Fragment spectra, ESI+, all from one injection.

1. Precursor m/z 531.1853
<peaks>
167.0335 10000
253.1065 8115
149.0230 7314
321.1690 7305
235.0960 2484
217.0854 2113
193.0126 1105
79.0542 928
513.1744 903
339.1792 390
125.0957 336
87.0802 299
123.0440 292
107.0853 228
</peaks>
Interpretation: Best ion formula, uncertain: C27H31O11+. Elutes at 278 s.
Assigned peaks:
- m/z 79.0542 C6H7+
- m/z 149.0230 C8H5O3+
- m/z 167.0335 C8H7O4+
- m/z 193.0126 C9H5O5+
- m/z 217.0854 C13H13O3+
- m/z 235.0960 C13H15O4+
- m/z 253.1065 C13H17O5+
- m/z 321.1690 C18H25O5+
- m/z 513.1744 C27H29O10+ (loss of H2O)

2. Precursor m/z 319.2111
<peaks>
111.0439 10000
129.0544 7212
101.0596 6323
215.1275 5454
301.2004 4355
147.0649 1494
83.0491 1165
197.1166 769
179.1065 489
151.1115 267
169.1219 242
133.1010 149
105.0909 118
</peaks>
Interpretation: Likely formula C16H30O6 ([M+H]+, ion C16H31O6+). Class: Fatty Acyls. Elutes at 246 s.
Assigned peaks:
- m/z 83.0491 C5H7O+
- m/z 101.0596 C5H9O2+
- m/z 111.0439 C6H7O2+
- m/z 129.0544 C6H9O3+ (loss of C10H22O3)
- m/z 147.0649 C6H11O4+ (loss of C10H20O2)
- m/z 215.1275 C11H19O4+ (loss of C5H12O2)
- m/z 301.2004 C16H29O5+ (loss of H2O)
Structure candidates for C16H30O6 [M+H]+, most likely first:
- bis(3-hydroxy-2,2-dimethylpropyl) hexanedioate, CC(C)(CO)COC(=O)CCCCC(=O)OCC(C)(C)CO, p=0.21
- bis(5-hydroxypentyl) hexanedioate, O=C(CCCCC(=O)OCCCCCO)OCCCCCO, p=0.05
- other, p=0.74

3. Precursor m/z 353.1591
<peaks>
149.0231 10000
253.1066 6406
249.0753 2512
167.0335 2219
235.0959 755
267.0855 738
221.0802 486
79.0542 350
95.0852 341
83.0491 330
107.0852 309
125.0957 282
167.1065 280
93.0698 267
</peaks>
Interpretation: Ion formula C18H25O7+; adduct and structure open. Elutes at 273 s.
Assigned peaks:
- m/z 149.0231 C8H5O3+
- m/z 167.0335 C8H7O4+ (loss of C10H18O3)
- m/z 221.0802 C12H13O4+ (loss of C6H12O3)
- m/z 235.0959 C13H15O4+ (loss of C5H10O3)
- m/z 249.0753 C13H13O5+ (loss of C5H12O2)
- m/z 253.1066 C13H17O5+ (loss of C5H8O2)
- m/z 267.0855 C13H15O6+ (loss of C5H10O)

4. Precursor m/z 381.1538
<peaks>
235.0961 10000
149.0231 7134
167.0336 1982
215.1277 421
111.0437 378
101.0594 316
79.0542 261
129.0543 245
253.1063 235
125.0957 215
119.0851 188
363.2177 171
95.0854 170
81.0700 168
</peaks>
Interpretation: Best ion formula, uncertain: C19H25O8+. Elutes at 265 s.
Assigned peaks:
- m/z 149.0231 C8H5O3+
- m/z 167.0336 C8H7O4+
- m/z 215.1277 C11H19O4+ (loss of C8H6O4)
- m/z 235.0961 C13H15O4+ (loss of C6H10O4)

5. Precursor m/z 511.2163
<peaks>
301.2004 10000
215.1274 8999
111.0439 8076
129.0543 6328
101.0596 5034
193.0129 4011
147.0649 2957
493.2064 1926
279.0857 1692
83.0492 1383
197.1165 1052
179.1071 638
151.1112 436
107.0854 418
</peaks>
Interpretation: Best ion formula, uncertain: C25H35O11+. Elutes at 271 s.
Assigned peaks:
- m/z 83.0492 C5H7O+
- m/z 101.0596 C5H9O2+
- m/z 107.0854 C8H11+
- m/z 111.0439 C6H7O2+
- m/z 129.0543 C6H9O3+
- m/z 147.0649 C6H11O4+
- m/z 151.1112 C10H15O+
- m/z 179.1071 C11H15O2+
- m/z 193.0129 C9H5O5+
- m/z 197.1165 C11H17O3+
- m/z 215.1274 C11H19O4+
- m/z 279.0857 C14H15O6+
- m/z 301.2004 C16H29O5+
- m/z 493.2064 C25H33O10+ (loss of H2O)

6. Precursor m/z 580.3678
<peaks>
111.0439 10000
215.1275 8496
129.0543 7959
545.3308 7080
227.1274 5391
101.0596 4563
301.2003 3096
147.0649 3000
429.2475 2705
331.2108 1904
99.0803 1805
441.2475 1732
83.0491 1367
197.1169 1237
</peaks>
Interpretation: Likely formula C28H50O11 ([M+NH4]+, ion C28H54NO11+). Elutes at 296 s.
Assigned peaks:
- m/z 83.0491 C5H7O+
- m/z 99.0803 C6H11O+
- m/z 101.0596 C5H9O2+
- m/z 111.0439 C6H7O2+
- m/z 129.0543 C6H9O3+
- m/z 147.0649 C6H11O4+
- m/z 197.1169 C11H17O3+
- m/z 215.1275 C11H19O4+
- m/z 227.1274 C12H19O4+
- m/z 301.2003 C16H29O5+
- m/z 331.2108 C17H31O6+
- m/z 545.3308 C28H49O10+ (loss of H2O + NH3)

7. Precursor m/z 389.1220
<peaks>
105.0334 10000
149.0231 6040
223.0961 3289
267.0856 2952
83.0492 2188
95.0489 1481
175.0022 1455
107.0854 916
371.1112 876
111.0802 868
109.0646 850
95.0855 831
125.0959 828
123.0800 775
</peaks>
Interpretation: Best ion formula, uncertain: C20H21O8+. Elutes at 234 s.
Assigned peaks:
- m/z 83.0492 C5H7O+
- m/z 95.0489 C6H7O+
- m/z 95.0855 C7H11+
- m/z 105.0334 C7H5O+
- m/z 107.0854 C8H11+
- m/z 109.0646 C7H9O+
- m/z 111.0802 C7H11O+
- m/z 123.0800 C8H11O+
- m/z 125.0959 C8H13O+
- m/z 149.0231 C8H5O3+
- m/z 223.0961 C12H15O4+ (loss of C8H6O4)
- m/z 267.0856 C13H15O6+ (loss of C7H6O2)
- m/z 371.1112 C20H19O7+ (loss of H2O)

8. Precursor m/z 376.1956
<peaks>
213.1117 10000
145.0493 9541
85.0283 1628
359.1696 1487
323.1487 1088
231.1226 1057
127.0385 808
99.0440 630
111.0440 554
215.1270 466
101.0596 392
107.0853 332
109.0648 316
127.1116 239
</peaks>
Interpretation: Likely formula C17H26O8 ([M+NH4]+, ion C17H30NO8+). Elutes at 236 s.
Assigned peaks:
- m/z 85.0283 C4H5O2+
- m/z 99.0440 C5H7O2+
- m/z 111.0440 C6H7O2+
- m/z 127.0385 C6H7O3+
- m/z 145.0493 C6H9O4+
- m/z 213.1117 C11H17O4+ (loss of C6H13NO4)
- m/z 215.1270 C11H19O4+ (loss of C6H11NO4)
- m/z 231.1226 C11H19O5+ (loss of C6H11NO3)
- m/z 323.1487 C17H23O6+ (loss of 2 H2O + NH3)
- m/z 359.1696 C17H27O8+ (loss of NH3)

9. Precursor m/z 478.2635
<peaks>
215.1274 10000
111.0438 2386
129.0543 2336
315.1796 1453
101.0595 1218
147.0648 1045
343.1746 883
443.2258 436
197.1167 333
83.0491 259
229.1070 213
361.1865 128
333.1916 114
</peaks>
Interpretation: Formula C22H36O10 ([M+NH4]+), rings plus double bonds: 5. No structure assigned. Elutes at 281 s.
Assigned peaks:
- m/z 101.0595 C5H9O2+
- m/z 111.0438 C6H7O2+
- m/z 129.0543 C6H9O3+
- m/z 147.0648 C6H11O4+
- m/z 215.1274 C11H19O4+
- m/z 315.1796 C16H27O6+ (loss of C6H13NO4)
- m/z 343.1746 C17H27O7+ (loss of C5H13NO3)
- m/z 443.2258 C22H35O9+ (loss of H2O + NH3)

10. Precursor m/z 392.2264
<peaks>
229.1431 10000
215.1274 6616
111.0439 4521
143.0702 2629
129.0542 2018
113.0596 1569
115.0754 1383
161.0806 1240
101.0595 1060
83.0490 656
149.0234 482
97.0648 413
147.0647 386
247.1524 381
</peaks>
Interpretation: Likely formula C18H30O8 ([M+NH4]+, ion C18H34NO8+). Class: Carboxylic acids and derivatives. Elutes at 279 s.
Assigned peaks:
- m/z 83.0490 C5H7O+
- m/z 97.0648 C6H9O+
- m/z 101.0595 C5H9O2+
- m/z 111.0439 C6H7O2+
- m/z 113.0596 C6H9O2+
- m/z 115.0754 C6H11O2+
- m/z 129.0542 C6H9O3+
- m/z 143.0702 C7H11O3+
- m/z 149.0234 C8H5O3+
- m/z 161.0806 C7H13O4+
- m/z 215.1274 C11H19O4+ (loss of C7H15NO4)
- m/z 229.1431 C12H21O4+ (loss of C6H13NO4)
Structure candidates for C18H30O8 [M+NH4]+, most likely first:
- CC(C)(COC(=O)CCCCCC(=O)O)COC(=O)CCCCC(=O)O (in silico), p=0.15
- other, p=0.85

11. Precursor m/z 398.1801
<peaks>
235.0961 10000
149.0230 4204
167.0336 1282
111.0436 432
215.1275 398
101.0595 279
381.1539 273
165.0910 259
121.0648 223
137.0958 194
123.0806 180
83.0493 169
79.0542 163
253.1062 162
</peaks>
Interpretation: Likely formula C19H24O8 ([M+NH4]+, ion C19H28NO8+). Elutes at 265 s.
Assigned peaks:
- m/z 111.0436 C6H7O2+
- m/z 149.0230 C8H5O3+
- m/z 167.0336 C8H7O4+
- m/z 235.0961 C13H15O4+ (loss of C6H13NO4)

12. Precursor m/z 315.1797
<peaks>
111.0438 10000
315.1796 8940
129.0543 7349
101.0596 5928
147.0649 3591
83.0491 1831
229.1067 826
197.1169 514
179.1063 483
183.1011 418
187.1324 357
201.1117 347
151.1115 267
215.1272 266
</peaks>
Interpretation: Best ion formula, uncertain: C16H27O6+. Elutes at 245 s.
Assigned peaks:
- m/z 83.0491 C5H7O+
- m/z 101.0596 C5H9O2+
- m/z 111.0438 C6H7O2+
- m/z 129.0543 C6H9O3+ (loss of C10H18O3)
- m/z 147.0649 C6H11O4+ (loss of C10H16O2)
- m/z 179.1063 C11H15O2+ (loss of C5H12O4)
- m/z 183.1011 C10H15O3+ (loss of C6H12O3)
- m/z 197.1169 C11H17O3+ (loss of C5H10O3)
- m/z 229.1067 C11H17O5+ (loss of C5H10O)
- m/z 315.1796 C16H27O6+ precursor

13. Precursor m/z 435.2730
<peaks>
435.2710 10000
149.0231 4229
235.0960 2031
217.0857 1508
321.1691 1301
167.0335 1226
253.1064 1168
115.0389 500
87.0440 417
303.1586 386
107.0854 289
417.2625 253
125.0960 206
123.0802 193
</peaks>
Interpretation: Ion formula C25H39O6+; adduct and structure open. Elutes at 295 s.
Assigned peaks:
- m/z 87.0440 C4H7O2+
- m/z 107.0854 C8H11+
- m/z 115.0389 C5H7O3+
- m/z 123.0802 C8H11O+
- m/z 125.0960 C8H13O+
- m/z 149.0231 C8H5O3+
- m/z 167.0335 C8H7O4+
- m/z 217.0857 C13H13O3+
- m/z 235.0960 C13H15O4+
- m/z 253.1064 C13H17O5+ (loss of C12H22O)
- m/z 303.1586 C18H23O4+ (loss of C7H16O2)
- m/z 321.1691 C18H25O5+ (loss of C7H14O)
- m/z 417.2625 C25H37O5+ (loss of H2O)
- m/z 435.2710 C25H39O6+ precursor

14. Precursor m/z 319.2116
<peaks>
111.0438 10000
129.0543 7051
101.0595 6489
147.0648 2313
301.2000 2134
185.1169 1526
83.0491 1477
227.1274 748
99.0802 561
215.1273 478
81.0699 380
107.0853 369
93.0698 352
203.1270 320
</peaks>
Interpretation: Likely formula C16H30O6 ([M+H]+, ion C16H31O6+). Class: Fatty Acyls. Elutes at 269 s.
Assigned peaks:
- m/z 83.0491 C5H7O+
- m/z 99.0802 C6H11O+
- m/z 101.0595 C5H9O2+
- m/z 111.0438 C6H7O2+
- m/z 129.0543 C6H9O3+ (loss of C10H22O3)
- m/z 147.0648 C6H11O4+ (loss of C10H20O2)
- m/z 185.1169 C10H17O3+ (loss of C6H14O3)
- m/z 215.1273 C11H19O4+ (loss of C5H12O2)
- m/z 301.2000 C16H29O5+ (loss of H2O)
Structure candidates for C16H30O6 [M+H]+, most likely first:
- bis(3-hydroxy-2,2-dimethylpropyl) hexanedioate, CC(C)(CO)COC(=O)CCCCC(=O)OCC(C)(C)CO, p=0.21
- bis(5-hydroxypentyl) hexanedioate, O=C(CCCCC(=O)OCCCCCO)OCCCCCO, p=0.05
- other, p=0.74

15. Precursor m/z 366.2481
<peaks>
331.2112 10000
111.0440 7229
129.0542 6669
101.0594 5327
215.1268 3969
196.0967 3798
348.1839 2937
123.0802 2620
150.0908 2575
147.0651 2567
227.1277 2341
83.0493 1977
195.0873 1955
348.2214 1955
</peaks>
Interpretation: Ion formula C17H36NO7+; adduct and structure open. Class: Fatty Acyls. Elutes at 219 s.
Assigned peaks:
- m/z 83.0493 C5H7O+
- m/z 101.0594 C5H9O2+
- m/z 111.0440 C6H7O2+
- m/z 123.0802 C8H11O+
- m/z 129.0542 C6H9O3+
- m/z 147.0651 C6H11O4+
- m/z 150.0908 C9H12NO+
- m/z 196.0967 C10H14NO3+ (loss of C7H22O4)
- m/z 331.2112 C17H31O6+ (loss of H2O + NH3)

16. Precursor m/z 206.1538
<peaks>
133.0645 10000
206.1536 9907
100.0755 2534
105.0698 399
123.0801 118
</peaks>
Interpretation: Likely formula C13H19NO ([M+H]+, ion C13H20NO+). Class: Benzene and substituted derivatives. Elutes at 272 s.
Assigned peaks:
- m/z 100.0755 C5H10NO+ (loss of C8H10)
- m/z 133.0645 C9H9O+ (loss of C4H11N)
- m/z 206.1536 C13H20NO+ precursor

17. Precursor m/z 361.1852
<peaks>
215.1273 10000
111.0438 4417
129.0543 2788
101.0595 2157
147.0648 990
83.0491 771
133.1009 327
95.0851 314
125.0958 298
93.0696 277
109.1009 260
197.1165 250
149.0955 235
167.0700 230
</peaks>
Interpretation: Ion formula C17H29O8+; adduct and structure open. Class: Carboxylic acids and derivatives. Elutes at 242 s.
Assigned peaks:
- m/z 83.0491 C5H7O+
- m/z 101.0595 C5H9O2+
- m/z 111.0438 C6H7O2+
- m/z 129.0543 C6H9O3+
- m/z 147.0648 C6H11O4+
- m/z 215.1273 C11H19O4+ (loss of C6H10O4)

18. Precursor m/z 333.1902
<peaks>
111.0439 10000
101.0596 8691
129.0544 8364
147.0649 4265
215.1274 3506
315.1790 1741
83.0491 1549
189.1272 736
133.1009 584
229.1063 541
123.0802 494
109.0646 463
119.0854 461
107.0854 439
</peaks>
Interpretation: Likely formula C16H28O7 ([M+H]+, ion C16H29O7+). Elutes at 246 s.
Assigned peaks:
- m/z 83.0491 C5H7O+
- m/z 101.0596 C5H9O2+
- m/z 107.0854 C8H11+
- m/z 109.0646 C7H9O+
- m/z 111.0439 C6H7O2+
- m/z 119.0854 C9H11+
- m/z 123.0802 C8H11O+
- m/z 129.0544 C6H9O3+
- m/z 133.1009 C10H13+
- m/z 147.0649 C6H11O4+ (loss of C10H18O3)
- m/z 189.1272 C13H17O+ (loss of C3H12O6)
- m/z 215.1274 C11H19O4+ (loss of C5H10O3)
- m/z 229.1063 C11H17O5+ (loss of C5H12O2)
- m/z 315.1790 C16H27O6+ (loss of H2O)

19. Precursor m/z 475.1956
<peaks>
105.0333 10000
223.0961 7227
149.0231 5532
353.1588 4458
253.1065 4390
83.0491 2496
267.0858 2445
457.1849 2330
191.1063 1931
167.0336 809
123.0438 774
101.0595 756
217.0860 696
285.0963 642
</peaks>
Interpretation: Best ion formula, uncertain: C25H31O9+. Elutes at 276 s.
Assigned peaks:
- m/z 83.0491 C5H7O+
- m/z 101.0595 C5H9O2+
- m/z 105.0333 C7H5O+
- m/z 123.0438 C7H7O2+
- m/z 149.0231 C8H5O3+
- m/z 167.0336 C8H7O4+
- m/z 191.1063 C12H15O2+
- m/z 217.0860 C13H13O3+
- m/z 223.0961 C12H15O4+
- m/z 253.1065 C13H17O5+
- m/z 267.0858 C13H15O6+
- m/z 285.0963 C13H17O7+ (loss of C12H14O2)
- m/z 353.1588 C18H25O7+ (loss of C7H6O2)
- m/z 457.1849 C25H29O8+ (loss of H2O)

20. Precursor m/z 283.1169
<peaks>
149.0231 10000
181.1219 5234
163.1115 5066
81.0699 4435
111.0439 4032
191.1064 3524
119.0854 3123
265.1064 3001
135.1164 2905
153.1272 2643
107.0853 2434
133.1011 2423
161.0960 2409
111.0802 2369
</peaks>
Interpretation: Likely formula C14H18O6 ([M+H]+, ion C14H19O6+). Elutes at 193 s.
Assigned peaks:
- m/z 81.0699 C6H9+
- m/z 107.0853 C8H11+ (loss of C6H8O6)
- m/z 111.0439 C6H7O2+ (loss of C8H12O4)
- m/z 111.0802 C7H11O+ (loss of C7H8O5)
- m/z 119.0854 C9H11+ (loss of C5H8O6)
- m/z 133.1011 C10H13+ (loss of C4H6O6)
- m/z 135.1164 C10H15+ (loss of C4H4O6)
- m/z 149.0231 C8H5O3+ (loss of C6H14O3)
- m/z 153.1272 C10H17O+ (loss of C4H2O5)
- m/z 161.0960 C11H13O+ (loss of C3H6O5)
- m/z 163.1115 C11H15O+ (loss of C3H4O5)
- m/z 181.1219 C11H17O2+ (loss of C3H2O4)
- m/z 191.1064 C12H15O2+ (loss of C2H4O4)
- m/z 265.1064 C14H17O5+ (loss of H2O)

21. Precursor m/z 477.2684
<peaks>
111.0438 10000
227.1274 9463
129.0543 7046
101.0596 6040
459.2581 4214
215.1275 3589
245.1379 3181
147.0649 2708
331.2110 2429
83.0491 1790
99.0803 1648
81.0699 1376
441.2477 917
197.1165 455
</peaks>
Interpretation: Ion formula C23H41O10+; adduct and structure open. Elutes at 252 s.
Assigned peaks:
- m/z 81.0699 C6H9+
- m/z 83.0491 C5H7O+
- m/z 99.0803 C6H11O+
- m/z 101.0596 C5H9O2+
- m/z 111.0438 C6H7O2+
- m/z 129.0543 C6H9O3+
- m/z 147.0649 C6H11O4+
- m/z 197.1165 C11H17O3+
- m/z 215.1275 C11H19O4+
- m/z 227.1274 C12H19O4+
- m/z 245.1379 C12H21O5+
- m/z 331.2110 C17H31O6+ (loss of C6H10O4)
- m/z 441.2477 C23H37O8+ (loss of 2 H2O)
- m/z 459.2581 C23H39O9+ (loss of H2O)

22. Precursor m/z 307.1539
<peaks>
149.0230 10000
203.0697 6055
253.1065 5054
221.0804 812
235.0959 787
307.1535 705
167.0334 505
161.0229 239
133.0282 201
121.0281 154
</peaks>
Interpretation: Ion formula C17H23O5+; adduct and structure open. Class: Benzene and substituted derivatives. Elutes at 254 s.
Assigned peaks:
- m/z 149.0230 C8H5O3+ (loss of C9H18O2)
- m/z 167.0334 C8H7O4+ (loss of C9H16O)
- m/z 203.0697 C12H11O3+ (loss of C5H12O2)
- m/z 221.0804 C12H13O4+ (loss of C5H10O)
- m/z 235.0959 C13H15O4+ (loss of C4H8O)
- m/z 253.1065 C13H17O5+ (loss of C4H6)
- m/z 307.1535 C17H23O5+ precursor

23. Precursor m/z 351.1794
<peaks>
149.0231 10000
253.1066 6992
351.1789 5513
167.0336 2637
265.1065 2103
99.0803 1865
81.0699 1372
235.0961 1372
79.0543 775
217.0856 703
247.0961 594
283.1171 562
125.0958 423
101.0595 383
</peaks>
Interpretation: Best ion formula, uncertain: C19H27O6+. Elutes at 243 s.
Assigned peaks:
- m/z 79.0543 C6H7+
- m/z 81.0699 C6H9+
- m/z 99.0803 C6H11O+
- m/z 125.0958 C8H13O+
- m/z 149.0231 C8H5O3+
- m/z 167.0336 C8H7O4+ (loss of C11H20O2)
- m/z 217.0856 C13H13O3+ (loss of C6H14O3)
- m/z 235.0961 C13H15O4+ (loss of C6H12O2)
- m/z 247.0961 C14H15O4+ (loss of C5H12O2)
- m/z 253.1066 C13H17O5+ (loss of C6H10O)
- m/z 265.1065 C14H17O5+ (loss of C5H10O)
- m/z 283.1171 C14H19O6+ (loss of C5H8)
- m/z 351.1789 C19H27O6+ precursor

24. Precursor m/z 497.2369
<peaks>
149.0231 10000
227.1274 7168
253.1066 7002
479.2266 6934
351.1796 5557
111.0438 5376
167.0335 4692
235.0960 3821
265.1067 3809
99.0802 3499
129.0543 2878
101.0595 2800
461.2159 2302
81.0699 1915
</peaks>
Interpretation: Ion formula C25H37O10+; adduct and structure open. Elutes at 271 s.
Assigned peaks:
- m/z 81.0699 C6H9+
- m/z 99.0802 C6H11O+
- m/z 101.0595 C5H9O2+
- m/z 111.0438 C6H7O2+
- m/z 129.0543 C6H9O3+
- m/z 149.0231 C8H5O3+
- m/z 167.0335 C8H7O4+
- m/z 227.1274 C12H19O4+
- m/z 235.0960 C13H15O4+
- m/z 253.1066 C13H17O5+
- m/z 265.1067 C14H17O5+
- m/z 351.1796 C19H27O6+ (loss of C6H10O4)
- m/z 461.2159 C25H33O8+ (loss of 2 H2O)
- m/z 479.2266 C25H35O9+ (loss of H2O)

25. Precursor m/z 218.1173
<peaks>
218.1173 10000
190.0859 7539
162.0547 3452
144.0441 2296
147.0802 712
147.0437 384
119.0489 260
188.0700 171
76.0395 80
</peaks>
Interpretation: Likely formula C13H15NO2 ([M+H]+, ion C13H16NO2+). Elutes at 235 s.
Assigned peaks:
- m/z 144.0441 C9H6NO+ (loss of C4H10O)
- m/z 147.0437 C9H7O2+ (loss of C4H9N)
- m/z 147.0802 C10H11O+ (loss of C3H5NO)
- m/z 162.0547 C9H8NO2+ (loss of C4H8)
- m/z 190.0859 C11H12NO2+ (loss of C2H4)
- m/z 218.1173 C13H16NO2+ precursor
Structure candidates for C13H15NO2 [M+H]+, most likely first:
- 2,4-diethoxyquinoline, CCOc1cc(OCC)c2ccccc2n1, p=0.22
- other, p=0.78

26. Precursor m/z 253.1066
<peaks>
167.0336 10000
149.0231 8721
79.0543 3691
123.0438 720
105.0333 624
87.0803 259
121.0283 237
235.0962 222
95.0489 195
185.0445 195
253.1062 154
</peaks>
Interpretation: Ion formula C13H17O5+; adduct and structure open. Class: Benzene and substituted derivatives. Elutes at 275 s.
Assigned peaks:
- m/z 79.0543 C6H7+ (loss of C7H10O5)
- m/z 105.0333 C7H5O+ (loss of C6H12O4)
- m/z 123.0438 C7H7O2+ (loss of C6H10O3)
- m/z 149.0231 C8H5O3+ (loss of C5H12O2)
- m/z 167.0336 C8H7O4+ (loss of C5H10O)
- m/z 253.1062 C13H17O5+ precursor

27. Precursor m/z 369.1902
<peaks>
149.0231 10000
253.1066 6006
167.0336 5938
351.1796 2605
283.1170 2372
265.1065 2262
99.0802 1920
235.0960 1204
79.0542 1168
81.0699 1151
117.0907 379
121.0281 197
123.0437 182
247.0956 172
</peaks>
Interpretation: Ion formula C19H29O7+; adduct and structure open. Class: Benzene and substituted derivatives. Elutes at 243 s.
Assigned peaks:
- m/z 79.0542 C6H7+
- m/z 81.0699 C6H9+
- m/z 99.0802 C6H11O+
- m/z 149.0231 C8H5O3+
- m/z 167.0336 C8H7O4+
- m/z 235.0960 C13H15O4+ (loss of C6H14O3)
- m/z 253.1066 C13H17O5+ (loss of C6H12O2)
- m/z 265.1065 C14H17O5+ (loss of C5H12O2)
- m/z 283.1170 C14H19O6+ (loss of C5H10O)
- m/z 351.1796 C19H27O6+ (loss of H2O)

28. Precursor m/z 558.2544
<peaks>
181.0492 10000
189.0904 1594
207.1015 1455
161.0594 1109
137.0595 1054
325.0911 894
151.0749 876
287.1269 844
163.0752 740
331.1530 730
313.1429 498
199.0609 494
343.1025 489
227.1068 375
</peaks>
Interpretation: Likely formula C26H36O12 ([M+NH4]+, ion C26H40NO12+). Elutes at 164 s.
Assigned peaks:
- m/z 137.0595 C8H9O2+
- m/z 151.0749 C9H11O2+
- m/z 161.0594 C10H9O2+
- m/z 163.0752 C10H11O2+
- m/z 181.0492 C9H9O4+
- m/z 189.0904 C12H13O2+
- m/z 207.1015 C12H15O3+
- m/z 287.1269 C17H19O4+
- m/z 325.0911 C15H17O8+
- m/z 331.1530 C19H23O5+
- m/z 343.1025 C15H19O9+

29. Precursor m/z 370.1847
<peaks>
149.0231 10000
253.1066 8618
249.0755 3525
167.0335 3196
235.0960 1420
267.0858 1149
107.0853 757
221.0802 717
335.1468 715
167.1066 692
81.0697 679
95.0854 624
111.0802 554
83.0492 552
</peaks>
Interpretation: Likely formula C18H24O7 ([M+NH4]+, ion C18H28NO7+). Class: Benzene and substituted derivatives. Elutes at 274 s.
Assigned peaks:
- m/z 81.0697 C6H9+
- m/z 83.0492 C5H7O+
- m/z 95.0854 C7H11+
- m/z 107.0853 C8H11+
- m/z 111.0802 C7H11O+
- m/z 149.0231 C8H5O3+
- m/z 167.0335 C8H7O4+
- m/z 167.1066 C10H15O2+
- m/z 221.0802 C12H13O4+ (loss of C6H15NO3)
- m/z 235.0960 C13H15O4+ (loss of C5H13NO3)
- m/z 253.1066 C13H17O5+ (loss of C5H11NO2)
- m/z 267.0858 C13H15O6+ (loss of C5H13NO)

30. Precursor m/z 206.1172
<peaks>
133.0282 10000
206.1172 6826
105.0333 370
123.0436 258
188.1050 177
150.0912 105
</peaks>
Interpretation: Ion formula C12H16NO2+; adduct and structure open. Class: Benzene and substituted derivatives. Elutes at 204 s.
Assigned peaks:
- m/z 133.0282 C8H5O2+ (loss of C4H11N)
- m/z 206.1172 C12H16NO2+ precursor

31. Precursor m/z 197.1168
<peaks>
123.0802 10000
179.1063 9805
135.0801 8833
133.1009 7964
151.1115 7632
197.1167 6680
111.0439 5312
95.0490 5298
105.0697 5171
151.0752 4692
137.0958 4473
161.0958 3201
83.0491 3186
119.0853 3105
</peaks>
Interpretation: Level 3: related to the [M+H-H2O]+ ion of 3-hydroxy-4-decenoic acid, CCCCCC=CC(O)CC(=O)O, with +CO (+27.9949 Da). Ion formula C11H17O3+. The scaffold is a hypothesis. Elutes at 245 s.
Assigned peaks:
- m/z 83.0491 C5H7O+ (loss of C6H10O2)
- m/z 95.0490 C6H7O+ (loss of C5H10O2)
- m/z 105.0697 C8H9+ (loss of C3H8O3)
- m/z 111.0439 C6H7O2+ (loss of C5H10O)
- m/z 123.0802 C8H11O+ (loss of C3H6O2)
- m/z 133.1009 C10H13+ (loss of CH2O2 + H2O)
- m/z 135.0801 C9H11O+ (loss of C2H6O2)
- m/z 137.0958 C9H13O+ (loss of C2H4O2)
- m/z 151.0752 C9H11O2+ (loss of C2H6O)
- m/z 151.1115 C10H15O+ (loss of CH2O2)
- m/z 161.0958 C11H13O+ (loss of 2 H2O)
- m/z 179.1063 C11H15O2+ (loss of H2O)
- m/z 197.1167 C11H17O3+ precursor

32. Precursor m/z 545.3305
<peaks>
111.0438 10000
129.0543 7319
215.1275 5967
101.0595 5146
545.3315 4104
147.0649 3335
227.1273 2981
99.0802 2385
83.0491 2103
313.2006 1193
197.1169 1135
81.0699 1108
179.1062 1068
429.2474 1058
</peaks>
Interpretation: Best ion formula, uncertain: C28H49O10+. Elutes at 297 s.
Assigned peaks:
- m/z 81.0699 C6H9+
- m/z 83.0491 C5H7O+
- m/z 99.0802 C6H11O+
- m/z 101.0595 C5H9O2+
- m/z 111.0438 C6H7O2+
- m/z 129.0543 C6H9O3+
- m/z 147.0649 C6H11O4+
- m/z 179.1062 C11H15O2+
- m/z 197.1169 C11H17O3+
- m/z 215.1275 C11H19O4+
- m/z 227.1273 C12H19O4+
- m/z 313.2006 C17H29O5+
- m/z 429.2474 C22H37O8+ (loss of C6H12O2)
- m/z 545.3315 C28H49O10+ precursor

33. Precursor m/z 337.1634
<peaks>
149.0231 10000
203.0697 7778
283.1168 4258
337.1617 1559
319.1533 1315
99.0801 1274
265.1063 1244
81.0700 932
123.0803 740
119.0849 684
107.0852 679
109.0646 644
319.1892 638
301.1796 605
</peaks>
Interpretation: Likely formula C18H24O6 ([M+H]+, ion C18H25O6+). Elutes at 225 s.
Assigned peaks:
- m/z 81.0700 C6H9+
- m/z 99.0801 C6H11O+
- m/z 107.0852 C8H11+
- m/z 109.0646 C7H9O+
- m/z 119.0849 C9H11+
- m/z 123.0803 C8H11O+
- m/z 149.0231 C8H5O3+ (loss of C10H20O3)
- m/z 203.0697 C12H11O3+ (loss of C6H14O3)
- m/z 265.1063 C14H17O5+ (loss of C4H8O)
- m/z 283.1168 C14H19O6+ (loss of C4H6)
- m/z 319.1533 C18H23O5+ (loss of H2O)
- m/z 337.1617 C18H25O6+ precursor

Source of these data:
Study organism: Homo sapiens
MS platform: Q Exactive
Study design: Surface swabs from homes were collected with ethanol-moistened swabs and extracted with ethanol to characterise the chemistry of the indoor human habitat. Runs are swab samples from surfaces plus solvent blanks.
Setting: house
Material: surface swab
Extract: ethanol
Project: Homechem LCMS data
